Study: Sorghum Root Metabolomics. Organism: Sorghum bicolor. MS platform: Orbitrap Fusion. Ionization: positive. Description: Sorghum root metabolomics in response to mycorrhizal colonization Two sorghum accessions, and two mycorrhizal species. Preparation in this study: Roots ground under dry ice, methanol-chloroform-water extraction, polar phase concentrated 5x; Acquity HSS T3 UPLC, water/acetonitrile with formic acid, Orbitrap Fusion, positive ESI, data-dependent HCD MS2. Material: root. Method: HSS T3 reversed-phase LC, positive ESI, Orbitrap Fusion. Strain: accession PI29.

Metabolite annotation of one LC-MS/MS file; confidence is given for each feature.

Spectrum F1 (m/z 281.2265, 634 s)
81.0697 256 C6H9+
95.0854 195 C7H11+ (C14H18 lost)
105.0697 217 C8H9+ (C13H20 lost)
119.0854 193 C9H11+ (C12H18 lost)
131.0854 229 C10H11+ (C11H18 lost)
133.1011 224 C10H13+ (C11H16 lost)
143.0854 263 C11H11+ (C10H18 lost)
145.1012 278 C11H13+ (C10H16 lost)
147.1168 213 C11H15+ (C10H14 lost)
157.1012 992 C12H13+ (C9H16 lost)
159.1167 376 C12H15+ (C9H14 lost)
171.1168 331 C13H15+ (C8H14 lost)
173.1325 266 C13H17+ (C8H12 lost)
183.1169 269 C14H15+ (C7H14 lost)
185.1324 415 C14H17+ (C7H12 lost)
197.1323 327 C15H17+ (C6H12 lost)
199.1480 339 C15H19+ (C6H10 lost)
211.1481 456 C16H19+ (C5H10 lost)
213.1636 233 C16H21+ (C5H8 lost)
225.1637 390 C17H21+ (C4H8 lost)
239.1793 297 C18H23+ (C3H6 lost)
281.2264 999 precursor
The ion is C21H29+.

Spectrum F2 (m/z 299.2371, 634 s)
81.0693 482 C6H9+
95.0850 344 C7H11+
105.0693 359 C8H9+ (C13H22O lost)
107.0850 400 C8H11+ (C13H20O lost)
131.0850 376 C10H11+ (C11H20O lost)
133.1007 659 C10H13+ (C11H18O lost)
143.0851 371 C11H11+ (C10H20O lost)
145.1007 603 C11H13+ (C10H18O lost)
147.1164 498 C11H15+ (C10H16O lost)
157.1008 714 C12H13+ (C9H18O lost)
159.1164 849 C12H15+ (C9H16O lost)
161.1320 340 C12H17+ (C9H14O lost)
171.1164 492 C13H15+ (C8H16O lost)
173.1320 468 C13H17+ (C8H14O lost)
183.1166 420 C14H15+ (C7H16O lost)
185.1321 488 C14H17+ (C7H14O lost)
199.1478 505 C15H19+ (C6H12O lost)
211.1478 552 C16H19+ (C5H12O lost)
225.1636 514 C17H21+ (C4H10O lost)
239.1792 459 C18H23+ (C3H8O lost)
281.2264 999 C21H29+ (H2O lost)
284.0680 612
The ion is C21H31O+. Class: Steroids and steroid derivatives.

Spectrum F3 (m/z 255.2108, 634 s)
81.0695 161 C6H9+ (C13H18 lost)
91.0539 82 C7H7+ (C12H20 lost)
93.0694 129 C7H9+ (C12H18 lost)
95.0851 162 C7H11+ (C12H16 lost)
105.0694 201 C8H9+ (C11H18 lost)
107.0851 127 C8H11+ (C11H16 lost)
109.1008 180 C8H13+ (C11H14 lost)
117.0694 112 C9H9+ (C10H18 lost)
119.0851 125 C9H11+ (C10H16 lost)
121.1006 77 C9H13+ (C10H14 lost)
131.0851 184 C10H11+ (C9H16 lost)
133.1008 177 C10H13+ (C9H14 lost)
135.1164 76 C10H15+ (C9H12 lost)
145.1007 312 C11H13+ (C8H14 lost)
147.1165 708 C11H15+ (C8H12 lost)
159.1165 999 C12H15+ (C7H12 lost)
161.1321 190 C12H17+ (C7H10 lost)
171.1166 74 C13H15+ (C6H12 lost)
173.1322 605 C13H17+ (C6H10 lost)
185.1322 153 C14H17+ (C5H10 lost)
199.1477 191 C15H19+ (C4H8 lost)
255.2107 651 precursor
The ion is C19H27+. Class: Steroids and steroid derivatives.

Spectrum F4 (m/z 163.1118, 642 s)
80.9452 41
81.0697 78 C6H9+ (C5H6O lost)
91.0538 74 C7H7+ (C4H8O lost)
93.0697 67 C7H9+ (C4H6O lost)
95.0486 51 C6H7O+ (C5H8 lost)
103.0538 225 C8H7+ (C3H8O lost)
105.0695 96 C8H9+ (C3H6O lost)
107.0490 78 C7H7O+ (C4H8 lost)
107.0852 93 C8H11+ (C3H4O lost)
111.0829 31
116.9659 72
117.0693 68 C9H9+ (C2H6O lost)
121.1008 34 C9H13+ (C2H2O lost)
130.0766 38
131.0487 88
133.0647 80 C9H9O+ (C2H6 lost)
135.0802 78 C9H11O+ (C2H4 lost)
145.1009 60 C11H13+ (H2O lost)
147.0802 119 C10H11O+ (CH4 lost)
148.0879 446 C10H12O+•
149.9381 32
163.1114 999 precursor
The ion is C11H15O+.

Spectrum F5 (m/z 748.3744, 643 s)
85.0280 217 C4H5O2+
87.0076 51 C3H3O3+
97.0281 95 C5H5O2+
105.0177 112 C3H5O4+
109.0283 102 C6H5O2+
127.0385 310 C6H7O3+
145.0487 86 C6H9O4+
149.1324 55 C11H17+
159.0276 56 C6H7O5+
161.1322 57 C12H17+
175.1475 135 C13H19+
213.0905 52 C14H13O2+
231.0495 109 C9H11O7+
257.2262 999 C19H29+
275.2364 202 C19H31O+
285.2211 56 C20H29O+
303.2312 50 C20H31O2+
321.2422 72 C20H33O3+
Ion C35H58NO16+, likely [M+NH4]+ of C35H54O16; structure open.

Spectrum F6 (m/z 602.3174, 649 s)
81.0331 77 C5H5O+
85.0280 453 C4H5O2+
87.0072 132 C3H3O3+
97.0280 255 C5H5O2+
99.0437 96 C5H7O2+
105.0178 332 C3H5O4+
109.0280 302 C6H5O2+
127.0385 714 C6H7O3+
145.0491 325 C6H9O4+
147.0287 55 C5H7O5+
147.1168 57 C11H15+
159.0284 325 C6H7O5+
173.1323 76 C13H17+
189.0391 46 C7H9O6+
191.1426 85 C13H19O+
213.0393 50 C9H9O6+
231.0496 175 C9H11O7+
255.2106 999 C19H27+
273.2213 849 C19H29O+
283.2057 91 C20H27O+
301.2162 281
319.2275 105 C23H29N+•
Ion C29H48NO12+, likely [M+NH4]+ of C29H44O12; structure open.

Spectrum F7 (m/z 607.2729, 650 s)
127.0385 22 C6H7O3+
167.0309 25 C6H8NaO4+
169.0494 32 C8H9O4+
227.0521 118 C8H12NaO6+
271.0419 475 C9H12NaO8+
314.1117 17
359.2188 276 C20H32NaO4+
391.2500 17
470.5356 16
521.2717 95
563.2823 411 C28H44NaO10+ (CO2 lost)
578.5871 18
589.2639 47
607.2718 999 precursor
Ion C29H44NaO12+, likely [M+Na]+ of C29H44O12; structure open. Class: Prenol lipids.

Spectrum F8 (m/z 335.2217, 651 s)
93.0696 82 C7H9+
97.1008 89 C7H13+
107.0855 64 C8H11+
109.1009 106 C8H13+
119.0853 68 C9H11+
121.1009 266 C9H13+
135.1164 143 C10H15+
147.1165 220 C11H15+ (C9H16O4 lost)
161.1323 119 C12H17+ (C8H14O4 lost)
165.0906 71 C10H13O2+ (C10H18O2 lost)
175.1115 172 C12H15O+ (C8H16O3 lost)
179.1064 142 C11H15O2+ (C9H16O2 lost)
189.1269 176 C13H17O+ (C7H14O3 lost)
197.1322 72
207.1376 62 C13H19O2+ (C7H12O2 lost)
243.1739 87 C17H23O+ (C3H8O3 lost)
243.2105 128 C18H27+ (C2H4O4 lost)
253.1950 504 C19H25+ (CH6O4 lost)
271.2056 999 C19H27O+ (CH2O2 + H2O lost)
289.2162 702
299.2006 83
317.2111 65
Ion C20H31O4+, likely [M+H]+ of C20H30O4; structure open.
Structure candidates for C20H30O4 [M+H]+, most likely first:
- C=CC1(C)CC(O)C2(CCC3C(C)(C(=O)O)CCCC3(C)C2=O)C1, p=11%
- 8alpha-8-Hydroxy-12-oxo-13-abieten-18-oic acid, CC(C)C1=CC2(O)CCC3C(C)(C(=O)O)CCCC3(C)C2CC1=O, p=5%
- CC1C(=O)C23CCC4C(C)(C(=O)O)CCCC4(C)C2(O)CCC1C3, p=4%
- other, p=80%

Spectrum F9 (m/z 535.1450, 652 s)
115.0087 25
137.0228 80 C7H5O3+
145.0274 30
159.1166 25
177.0541 217 C10H9O3+
185.1310 28
201.1636 48 C15H21+
269.0810 41
287.0545 59 C15H11O6+
287.0909 999 C16H15O5+
The ion is C25H27O13+. Class: Flavonoids.

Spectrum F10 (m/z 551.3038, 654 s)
95.0850 269 C7H11+
107.0851 224 C8H11+
109.1007 224 C8H13+
111.0800 699
119.0851 222 C9H11+
121.1007 227 C9H13+
133.1008 219 C10H13+
145.1009 419 C11H13+
147.1164 350 C11H15+
149.1321 345 C11H17+
159.1166 359 C12H15+
161.1321 440 C12H17+
163.1479 222 C12H19+
173.1321 499 C13H17+
175.1478 320 C13H19+
187.1478 819 C14H19+
189.1634 538 C14H21+
199.1478 268 C15H19+
201.1634 999 C15H21+
203.1791 361 C15H23+
215.1790 217 C16H23+
407.3311 218
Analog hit: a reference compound | C=C(C)C1CCC2(C(=O)O)CCC3(C)C(CCC4C5(C)CCC(=O)C(C)(C)C5C(O)CC43C)C12 | [M+H]+ | delta +79.9568 | +O3S. (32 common, 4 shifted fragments) Ion C30H47O7S+, neutral C30H46O7S. Treat the relationship as a lead only.

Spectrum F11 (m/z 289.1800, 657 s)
119.0851 48 C9H11+ (C9H14O3 lost)
121.0279 999 C7H5O2+ (C11H20O lost)
122.0313 210
123.0329 111
131.0850 47 C10H11+ (C8H14O3 lost)
135.0801 97 C9H11O+ (C9H14O2 lost)
145.1008 91 C11H13+ (C7H12O3 lost)
147.0800 49 C10H11O+ (C8H14O2 lost)
153.0179 502
157.1001 49 C12H13+ (C6H12O3 lost)
159.1163 88 C12H15+ (C6H10O3 lost)
161.0957 48 C11H13O+ (C7H12O2 lost)
163.0386 90 C9H7O3+ (C9H18 lost)
169.1009 48 C13H13+ (C5H12O3 lost)
171.1164 67 C13H15+ (C5H10O3 lost)
173.0959 67 C12H13O+ (C6H12O2 lost)
185.1319 65 C14H17+ (C4H8O3 lost)
187.1113 135 C13H15O+ (C5H10O2 lost)
198.1036 71
213.1270 139 C15H17O+ (C3H8O2 lost)
229.1585 255 C16H21O+ (C2H4O2 lost)
231.1368 69 C15H19O2+ (C3H6O lost)
The ion is C18H25O3+.

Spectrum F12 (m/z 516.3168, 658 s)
109.1010 64 C8H13+
111.0799 47 C7H11O+
119.0857 58 C9H11+
133.1011 65 C10H13+
145.1004 87 C11H13+
147.1167 69 C11H15+
159.1165 66 C12H15+
161.1319 124 C12H17+
173.1320 85 C13H17+
175.1478 49 C13H19+
179.1062 49 C11H15O2+
185.1320 48 C14H17+
193.1221 60 C12H17O2+
199.1472 150 C15H19+
201.1635 94 C15H21+
213.1629 73 C16H21+
227.1793 139 C17H23+
245.1525 85 C16H21O2+
255.2106 999 C19H27+
273.2210 221 C19H29O+
283.2053 79 C20H27O+
301.2163 352
Ion C26H46NO9+, likely [M+NH4]+ of C26H42O9; structure open.

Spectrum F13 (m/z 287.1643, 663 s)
91.0537 298 C7H7+ (C11H16O3 lost)
95.0849 338 C7H11+ (C11H12O3 lost)
105.0694 570 C8H9+ (C10H14O3 lost)
119.0850 999 C9H11+ (C9H12O3 lost)
120.0928 563 C9H12+•
123.0798 435 C8H11O+ (C10H12O2 lost)
131.0850 435 C10H11+ (C8H12O3 lost)
145.1005 390 C11H13+ (C7H10O3 lost)
157.1007 487 C12H13+ (C6H10O3 lost)
159.1165 518 C12H15+ (C6H8O3 lost)
161.0954 295 C11H13O+ (C7H10O2 lost)
171.1165 450 C13H15+ (C5H8O3 lost)
185.1321 377 C14H17+ (C4H6O3 lost)
187.1113 424 C13H15O+ (C5H8O2 lost)
199.1477 305 C15H19+ (C3H4O3 lost)
211.1118 278 C15H15O+ (C3H8O2 lost)
225.1633 526 C17H21+ (CH2O3 lost)
227.1792 495
229.1219 473 C15H17O2+ (C3H6O lost)
241.1948 336
243.1741 304 C17H23O+ (CO2 lost)
269.1898 492
The ion is C18H23O3+.

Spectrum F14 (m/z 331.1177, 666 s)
137.0592 248 C8H9O2+ (C10H10O4 lost)
161.0592 309 C10H9O2+ (C8H10O4 lost)
162.0669 88
165.0695 197 C13H9+ (C5H10O6 lost)
181.0647 150 C13H9O+ (C5H10O5 lost)
182.0723 90
193.0646 287 C14H9O+ (C4H10O5 lost)
194.0732 85
210.0672 280 C14H10O2+•
213.0903 170 C14H13O2+ (C4H6O4 lost)
221.0595 595 C15H9O2+ (C3H10O4 lost)
222.0677 149 C15H10O2+•
225.0907 999 C15H13O2+ (C3H6O4 lost)
238.0619 243 C15H10O3+•
239.0697 72 C15H11O3+ (C3H8O3 lost)
241.0861 187 C15H13O3+ (C3H6O3 lost)
253.0857 911 C16H13O3+ (C2H6O3 lost)
253.1944 128
254.0937 109 C16H14O3+•
269.0807 148 C16H13O4+ (C2H6O2 lost)
271.2043 91
284.1039 109 C17H16O4+•
Ion C18H19O6+, likely [M+H]+ of C18H18O6; structure open.
Structure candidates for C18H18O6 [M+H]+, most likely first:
- Ficusal, COc1cc(C2Oc3c(OC)cc(C=O)cc3C2CO)ccc1O, p=34%
- COc1cc(O)cc(C2Oc3c(OC)cc(C=O)cc3C2CO)c1, p=5%
- 3,4-bis(4-hydroxy-3-methoxyphenyl)oxolan-2-one, COc1cc(C2COC(=O)C2c2ccc(O)c(OC)c2)ccc1O, p=5%
- other, p=56%

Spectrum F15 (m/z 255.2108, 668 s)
81.0694 128 C6H9+ (C13H18 lost)
93.0693 139 C7H9+ (C12H18 lost)
95.0851 229 C7H11+ (C12H16 lost)
105.0695 221 C8H9+ (C11H18 lost)
109.1007 181 C8H13+ (C11H14 lost)
117.0692 112 C9H9+ (C10H18 lost)
119.0850 176 C9H11+ (C10H16 lost)
131.0850 222 C10H11+ (C9H16 lost)
133.1007 220 C10H13+ (C9H14 lost)
143.0853 130 C11H11+ (C8H16 lost)
145.1006 436 C11H13+ (C8H14 lost)
147.1165 603 C11H15+ (C8H12 lost)
157.1009 184 C12H13+ (C7H14 lost)
159.1164 999 C12H15+ (C7H12 lost)
161.1318 178 C12H17+ (C7H10 lost)
171.1166 189 C13H15+ (C6H12 lost)
173.1320 490 C13H17+ (C6H10 lost)
185.1323 218 C14H17+ (C5H10 lost)
187.1478 199 C14H19+ (C5H8 lost)
199.1477 346 C15H19+ (C4H8 lost)
213.1632 138 C16H21+ (C3H6 lost)
255.2105 635 precursor
The ion is C19H27+. Class: Steroids and steroid derivatives.

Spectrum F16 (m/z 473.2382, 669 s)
81.0695 48 C6H9+
95.0851 156 C7H11+
101.0229 65 C4H5O3+
107.0852 114 C8H11+
109.1008 683 C8H13+
119.0335 144 C4H7O4+
119.0851 246 C9H11+
121.1007 118 C9H13+
123.0801 114 C8H11O+
123.1163 70 C9H15+
127.0385 64 C6H7O3+
133.1008 199 C10H13+
135.1165 999 C10H15+
137.0958 223 C9H13O+
149.1321 93 C11H17+
151.1114 104 C10H15O+
151.1479 184 C11H19+
153.1271 45 C10H17O+
165.1637 47 C12H21+
175.1480 693 C13H19+
193.1585 845 C13H21O+
211.1692 326 C13H23O2+
The ion is C23H37O10+. Class: Fatty Acyls.

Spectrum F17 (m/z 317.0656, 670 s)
151.0385 134 C8H7O3+ (C8H6O4 lost)
274.0470 142 C14H10O6+•
302.0419 930 C15H10O7+•
317.0656 999 precursor
The ion is C16H13O7+. Class: Flavonoids.

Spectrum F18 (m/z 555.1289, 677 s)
241.0496 20
269.0802 220 C16H13O4+
295.0596 31
335.0544 82 C19H11O6+
359.0920 28
401.0647 50 C23H13O7+ (C8H10O3 lost)
402.0734 30
417.0966 160 C24H17O7+ (C7H6O3 lost)
460.0965 37
488.0908 21
505.0919 76
506.1000 55
519.1086 49
522.0953 64
537.1177 999 C31H21O9+ (H2O lost)
537.2130 24
Ion C31H23O10+, likely [M+H]+ of C31H22O10; structure open.

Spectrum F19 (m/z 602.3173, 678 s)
85.0281 68 C4H5O2+
95.0849 69 C7H11+
97.0278 53 C5H5O2+
105.0174 92 C3H5O4+
109.1004 55 C8H13+
127.0383 131 C6H7O3+
133.1009 55 C10H13+
147.1159 98 C11H15+
159.1158 56 C12H15+
161.1317 87 C12H17+
173.1322 59 C13H17+
175.1474 52 C13H19+
185.1324 60 C14H17+
199.1474 163 C15H19+
201.1626 63 C15H21+
213.1628 78 C16H21+
227.1784 133 C17H23+
245.1530 84 C16H21O2+
255.2104 999 C19H27+
273.2207 148 C19H29O+
283.2061 88
301.2158 240 C20H29O2+
Ion C29H48NO12+, likely [M+NH4]+ of C29H44O12; structure open.

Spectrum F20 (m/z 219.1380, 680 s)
81.0695 191 C6H9+ (C8H10O2 lost)
91.0538 965 C7H7+ (C7H12O2 lost)
93.0694 268 C7H9+ (C7H10O2 lost)
95.0851 210 C7H11+ (C7H8O2 lost)
103.0537 194 C8H7+ (C6H12O2 lost)
105.0694 929 C8H9+ (C6H10O2 lost)
107.0849 186 C8H11+ (C6H8O2 lost)
117.0694 725 C9H9+ (C5H10O2 lost)
119.0850 883 C9H11+ (C5H8O2 lost)
121.0642 254 C8H9O+ (C6H10O lost)
131.0487 594 C9H7O+ (C5H12O lost)
131.0851 994 C10H11+ (C4H8O2 lost)
133.1007 999 C10H13+ (C4H6O2 lost)
145.0642 310 C10H9O+ (C4H10O lost)
145.1007 615 C11H13+ (C3H6O2 lost)
147.1164 911 C11H15+ (C3H4O2 lost)
149.0593 668 C9H9O2+ (C5H10 lost)
159.1164 791 C12H15+ (C2H4O2 lost)
163.0751 227 C10H11O2+ (C4H8 lost)
168.0929 177 C13H12+•
173.1320 719 C13H17+ (CH2O2 lost)
201.1271 319 C14H17O+ (H2O lost)
The ion is C14H19O2+.
